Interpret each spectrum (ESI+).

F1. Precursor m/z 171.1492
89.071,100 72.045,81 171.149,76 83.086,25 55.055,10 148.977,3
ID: Ion C9H19N2O+, likely [M+H]+ of C9H18N2O; structure open. Estimated probability 0.91. RT 6.4 min.
Peak assignments: m/z 55.055 C4H7+; m/z 72.045 C3H6NO+ (C6H13N lost); m/z 83.086 C6H11+ (C3H8N2O lost); m/z 89.071 C3H9N2O+ (C6H10 lost); m/z 171.149 C9H19N2O+ precursor
Ranked candidates for C9H18N2O [M+H]+: 3-Cyclohexyl-1,1-dimethylurea, CN(C)C(=O)NC1CCCCC1: 0.28; none of these: 0.72

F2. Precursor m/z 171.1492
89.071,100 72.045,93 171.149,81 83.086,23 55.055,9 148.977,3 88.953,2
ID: Ion C9H19N2O+, likely [M+H]+ of C9H18N2O; structure open. Estimated probability 0.91. RT 6.6 min.
Peak assignments: m/z 55.055 C4H7+; m/z 72.045 C3H6NO+ (C6H13N lost); m/z 83.086 C6H11+ (C3H8N2O lost); m/z 89.071 C3H9N2O+ (C6H10 lost); m/z 171.149 C9H19N2O+ precursor
Ranked candidates for C9H18N2O [M+H]+: 3-Cyclohexyl-1,1-dimethylurea, CN(C)C(=O)NC1CCCCC1: 0.28; none of these: 0.72

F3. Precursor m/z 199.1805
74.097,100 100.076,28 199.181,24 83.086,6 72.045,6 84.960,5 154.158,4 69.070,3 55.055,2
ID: The ion is C11H23N2O+. Likely class: Organic carbonic acids and derivatives. Possibly formed in the source. Estimated probability 1.00. RT 6.5 min.
Peak assignments: m/z 72.045 C3H6NO+; m/z 74.097 C4H12N+; m/z 83.086 C6H11+; m/z 100.076 C5H10NO+ (C6H13N lost); m/z 199.181 C11H23N2O+ precursor

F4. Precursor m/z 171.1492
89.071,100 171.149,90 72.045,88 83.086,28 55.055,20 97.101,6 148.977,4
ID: Ion C9H19N2O+, likely [M+H]+ of C9H18N2O; structure open. Estimated probability 0.90. RT 6.3 min.
Peak assignments: m/z 55.055 C4H7+; m/z 72.045 C3H6NO+ (C6H13N lost); m/z 83.086 C6H11+ (C3H8N2O lost); m/z 89.071 C3H9N2O+ (C6H10 lost); m/z 97.101 C7H13+ (C2H6N2O lost); m/z 171.149 C9H19N2O+ precursor
Ranked candidates for C9H18N2O [M+H]+: 3-Cyclohexyl-1,1-dimethylurea, CN(C)C(=O)NC1CCCCC1: 0.28; none of these: 0.72

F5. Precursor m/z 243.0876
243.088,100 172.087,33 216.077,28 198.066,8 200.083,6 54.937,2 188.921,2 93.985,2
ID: lumichrome, Cc1cc2nc3[nH]c(=O)[nH]c(=O)c3nc2cc1C; C12H10N4O2, [M+H]+. No standard was run. Likely class: Pteridines and derivatives. Estimated probability 0.94. RT 6.1 min.
Peak assignments: m/z 172.087 C10H10N3+ (C2HNO2 lost); m/z 198.066 C11H8N3O+ (CH3NO lost); m/z 200.083 C11H10N3O+ (HNCO lost); m/z 216.077 C11H10N3O2+ (HCN lost); m/z 243.088 C12H11N4O2+ precursor
Ranked candidates for C12H10N4O2 [M+H]+: lumichrome, Cc1cc2nc3[nH]c(=O)[nH]c(=O)c3nc2cc1C: 0.94; none of these: 0.06

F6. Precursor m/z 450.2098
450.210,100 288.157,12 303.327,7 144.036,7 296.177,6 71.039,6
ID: Unassigned. RT 6.6 min.

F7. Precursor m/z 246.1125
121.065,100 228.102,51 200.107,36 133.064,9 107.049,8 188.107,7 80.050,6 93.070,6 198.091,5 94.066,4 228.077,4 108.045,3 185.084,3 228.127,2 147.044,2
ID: The ion is C14H16NO3+. Estimated probability 1.00. RT 6.5 min.
Peak assignments: m/z 80.050 C5H6N+; m/z 93.070 C7H9+; m/z 107.049 C7H7O+; m/z 121.065 C8H9O+; m/z 133.064 C9H9O+; m/z 188.107 C12H14NO+ (C2H2O2 lost); m/z 198.091 C13H12NO+ (CH4O2 lost); m/z 200.107 C13H14NO+ (CH2O2 lost); m/z 228.102 C14H14NO2+ (H2O lost)

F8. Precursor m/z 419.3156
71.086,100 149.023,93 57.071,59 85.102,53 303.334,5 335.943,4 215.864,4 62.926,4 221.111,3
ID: Unassigned. RT 6.2 min.

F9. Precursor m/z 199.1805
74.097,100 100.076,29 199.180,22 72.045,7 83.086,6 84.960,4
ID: The ion is C11H23N2O+. Likely class: Organic carbonic acids and derivatives. Possibly formed in the source. Estimated probability 1.00. RT 6.4 min.
Peak assignments: m/z 72.045 C3H6NO+; m/z 74.097 C4H12N+; m/z 83.086 C6H11+; m/z 100.076 C5H10NO+ (C6H13N lost); m/z 199.180 C11H23N2O+ precursor

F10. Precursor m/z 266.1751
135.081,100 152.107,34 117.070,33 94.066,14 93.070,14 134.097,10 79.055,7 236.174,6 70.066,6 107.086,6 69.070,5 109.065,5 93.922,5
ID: The ion is C15H24NO3+. Estimated probability 1.00. RT 6.5 min.
Peak assignments: m/z 69.070 C5H9+; m/z 70.066 C4H8N+; m/z 79.055 C6H7+; m/z 93.070 C7H9+; m/z 94.066 C6H8N+; m/z 107.086 C8H11+; m/z 109.065 C7H9O+; m/z 117.070 C9H9+; m/z 134.097 C9H12N+; m/z 135.081 C9H11O+; m/z 152.107 C9H14NO+

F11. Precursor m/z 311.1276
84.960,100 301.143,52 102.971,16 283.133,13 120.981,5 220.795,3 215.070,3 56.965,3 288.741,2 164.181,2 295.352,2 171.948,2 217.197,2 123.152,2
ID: No confident match or formula. RT 6.6 min.

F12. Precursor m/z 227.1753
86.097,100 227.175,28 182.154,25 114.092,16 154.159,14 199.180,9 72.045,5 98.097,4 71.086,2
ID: The ion is C12H23N2O2+. Likely class: Carboxylic acids and derivatives. Estimated probability 1.00. RT 6.6 min.
Peak assignments: m/z 72.045 C3H6NO+; m/z 86.097 C5H12N+; m/z 98.097 C6H12N+; m/z 114.092 C6H12NO+; m/z 154.159 C10H20N+ (C2H3NO2 lost); m/z 182.154 C11H20NO+ (CH3NO lost); m/z 199.180 C11H23N2O+ (CO lost); m/z 227.175 C12H23N2O2+ precursor

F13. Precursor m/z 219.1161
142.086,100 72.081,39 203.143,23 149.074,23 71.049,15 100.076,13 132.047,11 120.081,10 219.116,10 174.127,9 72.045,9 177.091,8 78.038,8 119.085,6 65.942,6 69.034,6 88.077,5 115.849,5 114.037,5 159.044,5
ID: Ion C9H19N2O2S+, likely [M+H]+ of C9H18N2O2S; structure open. Likely class: Carboxylic acids and derivatives. Estimated probability 0.94. RT 6.1 min.
Peak assignments: m/z 69.034 C4H5O+; m/z 71.049 C4H7O+; m/z 72.045 C3H6NO+; m/z 72.081 C4H10N+; m/z 78.038 C2H8NS+; m/z 88.077 C4H10NO+; m/z 100.076 C5H10NO+; m/z 114.037 C5H8NS+; m/z 119.085 C9H11+; m/z 120.081 C8H10N+ (CH9NO2S lost); m/z 132.047 C5H10NOS+ (C4H9NO lost); m/z 142.086 C7H12NO2+ (C2H7NS lost); m/z 149.074 C5H13N2OS+ (C4H6O lost); m/z 219.116 C9H19N2O2S+ precursor
Ranked candidates for C9H18N2O2S [M+H]+: CC(C)C(=O)NCCC(=O)NCCS (in silico): 0.16; N-[3-oxo-3-(2-sulfanylethylamino)propyl]butanamide, CCCC(=O)NCCC(=O)NCCS: 0.08; none of these: 0.76

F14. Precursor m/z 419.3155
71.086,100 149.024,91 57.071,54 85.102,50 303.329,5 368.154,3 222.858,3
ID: Not annotated. RT 6.5 min.

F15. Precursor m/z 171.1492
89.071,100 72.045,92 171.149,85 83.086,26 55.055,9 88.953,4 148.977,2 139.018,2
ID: Ion C9H19N2O+, likely [M+H]+ of C9H18N2O; structure open. Estimated probability 0.91. RT 6.1 min.
Peak assignments: m/z 55.055 C4H7+; m/z 72.045 C3H6NO+ (C6H13N lost); m/z 83.086 C6H11+ (C3H8N2O lost); m/z 89.071 C3H9N2O+ (C6H10 lost); m/z 171.149 C9H19N2O+ precursor
Ranked candidates for C9H18N2O [M+H]+: 3-Cyclohexyl-1,1-dimethylurea, CN(C)C(=O)NC1CCCCC1: 0.28; none of these: 0.72

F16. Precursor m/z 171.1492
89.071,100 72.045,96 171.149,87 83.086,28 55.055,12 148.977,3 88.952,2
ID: Ion C9H19N2O+, likely [M+H]+ of C9H18N2O; structure open. Estimated probability 0.91. RT 6.4 min.
Peak assignments: m/z 55.055 C4H7+; m/z 72.045 C3H6NO+ (C6H13N lost); m/z 83.086 C6H11+ (C3H8N2O lost); m/z 89.071 C3H9N2O+ (C6H10 lost); m/z 171.149 C9H19N2O+ precursor
Ranked candidates for C9H18N2O [M+H]+: 3-Cyclohexyl-1,1-dimethylurea, CN(C)C(=O)NC1CCCCC1: 0.28; none of these: 0.72

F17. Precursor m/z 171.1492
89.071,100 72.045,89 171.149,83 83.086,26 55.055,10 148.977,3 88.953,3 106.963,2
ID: Ion C9H19N2O+, likely [M+H]+ of C9H18N2O; structure open. Estimated probability 0.91. RT 6.5 min.
Peak assignments: m/z 55.055 C4H7+; m/z 72.045 C3H6NO+ (C6H13N lost); m/z 83.086 C6H11+ (C3H8N2O lost); m/z 89.071 C3H9N2O+ (C6H10 lost); m/z 171.149 C9H19N2O+ precursor
Ranked candidates for C9H18N2O [M+H]+: 3-Cyclohexyl-1,1-dimethylurea, CN(C)C(=O)NC1CCCCC1: 0.28; none of these: 0.72

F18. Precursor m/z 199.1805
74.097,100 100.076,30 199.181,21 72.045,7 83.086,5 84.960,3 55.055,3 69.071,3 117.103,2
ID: Ion C11H23N2O+, likely [M+H]+ of C11H22N2O; structure open. Likely class: Organic carbonic acids and derivatives. Estimated probability 0.96. RT 6.1 min.
Peak assignments: m/z 72.045 C3H6NO+; m/z 74.097 C4H12N+; m/z 83.086 C6H11+; m/z 100.076 C5H10NO+ (C6H13N lost); m/z 199.181 C11H23N2O+ precursor
Ranked candidates for C11H22N2O [M+H]+: 3-cyclohexyl-1,1-diethylurea, CCN(CC)C(=O)NC1CCCCC1: 0.20; none of these: 0.80

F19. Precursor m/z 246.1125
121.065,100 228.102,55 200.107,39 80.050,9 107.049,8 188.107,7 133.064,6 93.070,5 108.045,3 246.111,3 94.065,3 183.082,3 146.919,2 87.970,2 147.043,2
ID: The ion is C14H16NO3+. Estimated probability 1.00. RT 6.4 min.
Peak assignments: m/z 80.050 C5H6N+; m/z 93.070 C7H9+; m/z 107.049 C7H7O+; m/z 121.065 C8H9O+; m/z 133.064 C9H9O+; m/z 188.107 C12H14NO+ (C2H2O2 lost); m/z 200.107 C13H14NO+ (CH2O2 lost); m/z 228.102 C14H14NO2+ (H2O lost); m/z 246.111 C14H16NO3+ precursor

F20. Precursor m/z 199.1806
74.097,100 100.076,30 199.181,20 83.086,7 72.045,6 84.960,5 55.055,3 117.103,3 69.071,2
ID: Ion C11H23N2O+, likely [M+H]+ of C11H22N2O; structure open. Likely class: Organic carbonic acids and derivatives. Estimated probability 0.96. RT 6.3 min.
Peak assignments: m/z 72.045 C3H6NO+; m/z 74.097 C4H12N+; m/z 83.086 C6H11+; m/z 100.076 C5H10NO+ (C6H13N lost); m/z 199.181 C11H23N2O+ precursor
Ranked candidates for C11H22N2O [M+H]+: 3-cyclohexyl-1,1-diethylurea, CCN(CC)C(=O)NC1CCCCC1: 0.20; none of these: 0.80

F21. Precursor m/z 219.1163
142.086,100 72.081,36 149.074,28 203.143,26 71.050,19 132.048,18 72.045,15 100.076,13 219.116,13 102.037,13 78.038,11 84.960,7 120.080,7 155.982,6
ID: Ion C9H19N2O2S+, likely [M+H]+ of C9H18N2O2S; structure open. Likely class: Carboxylic acids and derivatives. Estimated probability 0.96. RT 6.3 min.
Peak assignments: m/z 71.050 C4H7O+; m/z 72.045 C3H6NO+; m/z 72.081 C4H10N+; m/z 78.038 C2H8NS+; m/z 100.076 C5H10NO+; m/z 102.037 C4H8NS+; m/z 120.080 C8H10N+ (CH9NO2S lost); m/z 132.048 C5H10NOS+ (C4H9NO lost); m/z 142.086 C7H12NO2+ (C2H7NS lost); m/z 149.074 C5H13N2OS+ (C4H6O lost); m/z 219.116 C9H19N2O2S+ precursor
Ranked candidates for C9H18N2O2S [M+H]+: CC(C)C(=O)NCCC(=O)NCCS (in silico): 0.16; N-[3-oxo-3-(2-sulfanylethylamino)propyl]butanamide, CCCC(=O)NCCC(=O)NCCS: 0.08; none of these: 0.76

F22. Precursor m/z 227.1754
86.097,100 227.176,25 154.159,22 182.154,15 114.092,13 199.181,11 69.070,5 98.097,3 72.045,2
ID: The ion is C12H23N2O2+. Likely class: Carboxylic acids and derivatives. Estimated probability 1.00. RT 6.5 min.
Peak assignments: m/z 69.070 C5H9+; m/z 86.097 C5H12N+; m/z 114.092 C6H12NO+; m/z 154.159 C10H20N+ (C2H3NO2 lost); m/z 182.154 C11H20NO+ (CH3NO lost); m/z 199.181 C11H23N2O+ (CO lost); m/z 227.176 C12H23N2O2+ precursor

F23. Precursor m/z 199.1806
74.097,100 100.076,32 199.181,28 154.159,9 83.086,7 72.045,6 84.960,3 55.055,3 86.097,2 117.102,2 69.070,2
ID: The ion is C11H23N2O+. Likely class: Organic carbonic acids and derivatives. Possibly formed in the source. Estimated probability 1.00. RT 6.6 min.
Peak assignments: m/z 72.045 C3H6NO+; m/z 74.097 C4H12N+; m/z 83.086 C6H11+; m/z 100.076 C5H10NO+ (C6H13N lost); m/z 154.159 C10H20N+ (CH3NO lost); m/z 199.181 C11H23N2O+ precursor

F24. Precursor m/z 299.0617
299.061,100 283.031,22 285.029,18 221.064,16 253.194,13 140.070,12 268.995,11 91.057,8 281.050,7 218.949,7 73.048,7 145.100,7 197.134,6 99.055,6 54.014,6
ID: Not annotated. RT 6.4 min.

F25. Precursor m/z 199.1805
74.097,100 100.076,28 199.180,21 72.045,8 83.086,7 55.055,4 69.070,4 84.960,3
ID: Ion C11H23N2O+, likely [M+H]+ of C11H22N2O; structure open. Likely class: Organic carbonic acids and derivatives. Estimated probability 0.96. RT 6.2 min.
Peak assignments: m/z 72.045 C3H6NO+; m/z 74.097 C4H12N+; m/z 83.086 C6H11+; m/z 100.076 C5H10NO+ (C6H13N lost); m/z 199.180 C11H23N2O+ precursor
Ranked candidates for C11H22N2O [M+H]+: 3-cyclohexyl-1,1-diethylurea, CCN(CC)C(=O)NC1CCCCC1: 0.20; none of these: 0.80

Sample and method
Sample origin: Bacillus subtilis
MS platform: Q Exactive HF
Sample: method: native metabolomics, Q Exactive HF; treatment: monoculture
Project: 20220712- Native metabolomics
